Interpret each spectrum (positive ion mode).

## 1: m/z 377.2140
163.074/4
174.059/6
177.089/100 = C7H9N6+
177.174/3
178.094/12
197.132/3
207.099/53 = C8H11N6O+
208.097/5 = C11H14NO3+
210.148/3
239.123/19 = C8H19N2O6+
253.138/10
270.005/4
285.074/4
292.194/3
303.102/5
321.110/3
321.203/5
337.205/7
338.865/4
339.214/4
341.051/3
357.249/4
Identity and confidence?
[M+H]+ of C14H28N6O6: COCN(CO)c1nc(N(COC)COC)nc(N(COC)COC)n1, or an isomer much like it. Likely class: Organonitrogen compounds. RT 3.9 min.
Possible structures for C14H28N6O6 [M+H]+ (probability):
COCN(CO)c1nc(N(COC)COC)nc(N(COC)COC)n1 48%
other 52%

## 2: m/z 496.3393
176.114/7
184.074/100 = C5H15NO4P+
185.078/5
195.058/5
240.098/8
257.253/8
258.111/6 = C8H21NO6P+
259.212/7
271.088/6
275.197/7
279.007/6
282.142/5
313.278/10
318.274/6
335.179/6
401.771/8
402.751/6
414.275/6 = C22H41NO4P+ (loss of C2H10O3)
438.168/6
468.293/5
478.330/14 = C24H49NO6P+ (loss of H2O)
496.336/9 = C24H51NO7P+ precursor
Annotation?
Ion formula C24H51NO7P+; adduct and structure open. Likely class: Glycerophospholipids. RT 6.5 min.

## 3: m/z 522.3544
184.075/100 = C12H10NO+
185.078/4
186.084/2
258.106/9
283.160/3
290.209/2
299.165/2
339.285/9
340.334/2
349.227/4
352.655/3
353.192/3
387.183/2
399.222/3
412.265/2
417.301/5 = C26H41O4+
427.373/2
433.290/17
434.300/5
504.347/6
505.346/2
522.355/15 = C26H53NO7P+ precursor
What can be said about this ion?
Ion formula C26H53NO7P+; adduct and structure open. Likely class: Glycerophospholipids. RT 6.7 min.

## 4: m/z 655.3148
231.077/11 = C9H12FN2O4+
239.049/9
283.107/23
313.114/12
314.122/23
316.848/10
331.134/13
351.090/12
362.061/11
367.193/10
369.179/23
370.188/13
437.124/9 = C25H17N4O4+
451.238/12
487.125/32 = C23H16FN8O4+
543.188/100 = C27H24FN8O4+
553.760/11
589.702/12
599.252/73 = C31H32FN8O4+ (loss of C4H8)
600.252/21
601.265/14 = C31H34FN8O4+ (loss of C4H6)
653.402/14
Which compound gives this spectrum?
C35H40FN8O4+ fits the precursor and fragments; [M+H]+ of C35H39FN8O4. Structure not assigned. RT 7.1 min.

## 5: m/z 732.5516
184.073/23 = C5H15NO4P+
191.102/10
217.161/13
239.234/14
272.168/11
280.274/12
282.107/12
300.205/10
327.116/11
351.765/15
369.217/12 = C20H34O4P+
375.247/10
379.247/60 = C22H35O5+
383.725/11
434.312/11
478.217/10
563.492/17
591.336/11
591.534/100 = C38H71O4+
592.540/21
593.549/21 = C38H73O4+
730.517/23
What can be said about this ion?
Ion formula C40H79NO8P+; adduct and structure open. Likely class: Glycerophospholipids. RT 7.3 min.

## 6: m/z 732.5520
177.122/6
184.073/7 = C5H15NO4P+
227.127/9 = C12H19O4+
239.237/7 = C16H31O+
277.213/5
282.273/5
283.286/5
404.256/5 = C20H39NO5P+
407.150/6
421.257/9
550.330/5
550.491/5
563.500/26
564.509/8 = C32H71NO4P+
591.535/100 = C38H71O4+
592.533/35
593.542/9
673.406/5
729.454/9
729.489/9
730.474/10
730.517/16
What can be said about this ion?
Ion formula C40H79NO8P+; adduct and structure open. Likely class: Glycerophospholipids. RT 8.4 min.

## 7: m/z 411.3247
173.096/51 = C12H13O+
173.146/3
174.102/7
175.111/22 = C12H15O+
184.097/3
189.095/6
191.107/100 = C12H15O2+
192.108/16
201.126/3
213.127/13 = C15H17O+
215.140/3
227.141/9
231.136/6
239.141/3
249.164/3
253.161/3
267.172/5
269.190/4
295.207/3
323.233/6
393.315/27 = C28H41O+ (loss of H2O)
394.321/5
Which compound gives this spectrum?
Ion formula C28H43O2+; adduct and structure open. Likely class: Steroids and steroid derivatives. RT 8.5 min.

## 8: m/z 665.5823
211.203/3
237.222/17 = C16H29O+
254.246/4 = C16H32NO+
305.296/7 = C20H37N2+
309.287/3
333.291/22 = C21H37N2O+
334.294/6
348.326/5 = C23H42NO+
351.300/100 = C21H39N2O2+
352.290/39
353.289/13
369.311/85 = C21H41N2O3+
370.313/19
387.321/29 = C21H43N2O4+
388.323/6
411.357/19 = C24H47N2O3+
412.361/5
523.470/29 = C33H63O4+
524.476/8
647.570/5 = C40H75N2O4+ (loss of H2O)
663.473/7
665.581/21 = C40H77N2O5+ precursor
Annotation?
C40H77N2O5+; most likely C40H76N2O5 as [M+H]+. No structure assigned. Likely class: Carboxylic acids and derivatives. RT 8.7 min.
Possible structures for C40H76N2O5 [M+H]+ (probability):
CCCCCCCCCCCCCC(CC(=O)NC(CCCN)C(=O)O)OC(=O)CCCCCCCCCC1CC1CCCCCC 21%
CCCCCCCCCC=CCCCCCCCC(=O)OC(CCCCCCCC)CCCCCCC(=O)NC(CCCN)C(=O)O 18%
other 61%

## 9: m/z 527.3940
169.028/9
177.091/10 = C11H13O2+
179.068/12
193.050/16 = C10H9O4+
207.201/12
227.127/100 = C12H19O4+
228.132/19
235.057/10
245.141/50
247.240/11
265.255/23
266.259/8
283.208/9
298.051/8
339.288/67 = C21H39O3+
340.305/13
341.309/10
353.236/11
507.414/11
508.409/8
509.385/35 = C30H53O6+ (loss of H2O)
525.362/10
Which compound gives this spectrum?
Ion formula C30H55O7+; adduct and structure open. RT 8.8 min.

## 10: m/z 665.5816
237.221/22 = C16H29O+
238.232/4
254.247/4
293.208/4
306.283/4
309.287/4
333.291/23 = C21H37N2O+
334.283/3
351.300/100 = C21H39N2O2+
352.288/57 = C24H36N2+•
353.290/11
369.311/96 = C21H41N2O3+
370.314/24
387.318/36
388.323/5
411.357/17 = C24H47N2O3+
523.469/14
524.479/7
647.575/7
662.467/8
663.482/33
665.584/28 = C40H77N2O5+ precursor
What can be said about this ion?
C40H77N2O5+; most likely C40H76N2O5 as [M+H]+. No structure assigned. Likely class: Carboxylic acids and derivatives. RT 9.2 min.
Possible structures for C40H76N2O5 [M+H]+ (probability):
CCCCCCCCCCCCCC(CC(=O)NC(CCCN)C(=O)O)OC(=O)CCCCCCCCCC1CC1CCCCCC 21%
CCCCCCCCCC=CCCCCCCCC(=O)OC(CCCCCCCC)CCCCCCC(=O)NC(CCCN)C(=O)O 18%
other 61%

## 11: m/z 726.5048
227.127/12 = C12H19O4+
276.245/10
337.105/42 = C13H22O8P+
361.206/22
362.211/28 = C24H28NO2+
389.261/12
413.266/85 = C19H42O7P+
414.268/22
447.288/12 = C23H44O6P+
491.347/10 = C26H52O6P+
505.326/12
551.503/11 = C35H67O4+
563.502/100 = C36H67O4+
564.507/46
585.487/80 = C38H65O4+
586.488/32
589.518/77 = C38H69O4+
683.471/24
684.461/14 = C37H67NO8P+ (loss of C3H6)
723.486/12
724.501/11
726.506/12
Best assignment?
phosphatidylethanolamine; PE 35:4; C40H72NO8P; [M+H]+. Sum composition; the individual chains are not resolved. RT 9.3 min.

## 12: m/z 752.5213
320.153/18 = C18H25O3P+•
420.164/14
449.277/13
472.362/21
505.335/13
563.499/21
577.521/13
589.518/100 = C38H69O4+
590.528/23
611.501/97
612.510/55 = C36H71NO4P+
629.495/19
709.470/56 = C39H68NO8P+•
710.484/19
748.480/40
748.576/35
749.476/39
749.562/25
750.484/14
750.520/16
750.591/26
752.512/29
Identity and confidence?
Lipid: PE 37:5 (C42H74NO8P, [M+H]+). Only the total of carbons and double bonds is known. RT 9.6 min.

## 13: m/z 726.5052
196.097/3
233.223/3
239.242/4
241.066/3
265.254/9
294.278/3
336.143/3
427.225/3
535.470/3
563.505/36 = C36H67O4+
564.506/10
565.506/4
585.482/32
586.490/9
589.516/100 = C38H69O4+
590.517/4
683.461/15 = C38H68O8P+ (loss of C2H5N)
684.464/6
685.475/3
723.504/3
724.529/4
726.500/6 = C40H73NO8P+ precursor
What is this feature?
Ion formula C40H73NO8P+; adduct and structure open. RT 9.9 min.

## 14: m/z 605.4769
187.154/5
209.083/5
215.143/7 = C15H19O+
239.238/9
269.176/6 = C15H25O4+
275.199/24 = C18H27O2+
276.205/5
277.217/6
293.211/100 = C18H29O3+
294.210/19
313.276/11
314.293/6
321.051/7
350.254/8
490.298/5
495.425/6
505.383/6
602.455/10
602.623/6
603.425/18
603.498/7
605.480/23 = C37H65O6+ precursor
Identity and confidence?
Ion formula C37H65O6+; adduct and structure open. RT 9.9 min.

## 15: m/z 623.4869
219.139/2
239.240/4
247.208/2
265.219/2
275.199/11 = C18H27O2+
293.212/100 = C18H29O3+
294.214/22
313.274/26 = C19H37O3+
314.278/5
314.313/2
367.247/5 = C21H35O5+
467.375/3
605.475/12 = C37H65O6+ (loss of H2O)
606.484/3
Which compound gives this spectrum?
Ion formula C37H67O7+; adduct and structure open. RT 9.9 min.

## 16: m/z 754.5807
259.243/18 = C19H31+
276.267/100 = C19H34N+
277.273/18
280.264/60 = C18H34NO+
281.271/6
294.280/14 = C19H36NO+
358.312/6
376.321/30 = C24H42NO2+
377.320/11 = C28H41+
394.331/9 = C24H44NO3+
510.501/18 = C36H64N+
511.505/8
526.499/15 = C36H64NO+
538.498/41
539.499/22
556.507/28 = C37H66NO2+
557.514/17 = C34H69O5+
558.525/12 = C37H68NO2+
574.511/7
575.520/7 = C41H67O+
589.511/7
611.501/7 = C40H67O4+
Best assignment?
C43H80NO9+; most likely C43H79NO9 as [M+H]+. No structure assigned. RT 10.0 min.

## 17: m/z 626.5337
175.015/12
231.076/9
237.191/11
239.235/16
245.229/22
263.235/13
271.225/8
279.232/46 = C18H31O2+
280.247/8
299.062/11
311.255/11
313.274/100 = C19H37O3+
314.277/27
327.254/10 = C19H35O4+
337.277/50 = C24H35N+•
338.276/10
339.286/21
356.065/11
575.501/36
576.499/10 = C36H66NO4+ (loss of CH6O2)
591.499/49 = C37H67O5+ (loss of H2O + NH3)
592.500/18
What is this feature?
Ion formula C37H72NO6+; adduct and structure open. Likely class: Glycerolipids. RT 10.6 min.

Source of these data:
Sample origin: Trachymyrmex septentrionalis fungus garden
Mass spectrometer: maXis
Study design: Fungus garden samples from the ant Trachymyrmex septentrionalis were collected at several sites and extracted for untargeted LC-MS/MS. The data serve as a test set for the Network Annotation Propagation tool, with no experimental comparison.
Extract: dichloromethane/methanol
Material: fungus garden
Method: C18 reversed phase, ESI, maXis Q-TOF
Data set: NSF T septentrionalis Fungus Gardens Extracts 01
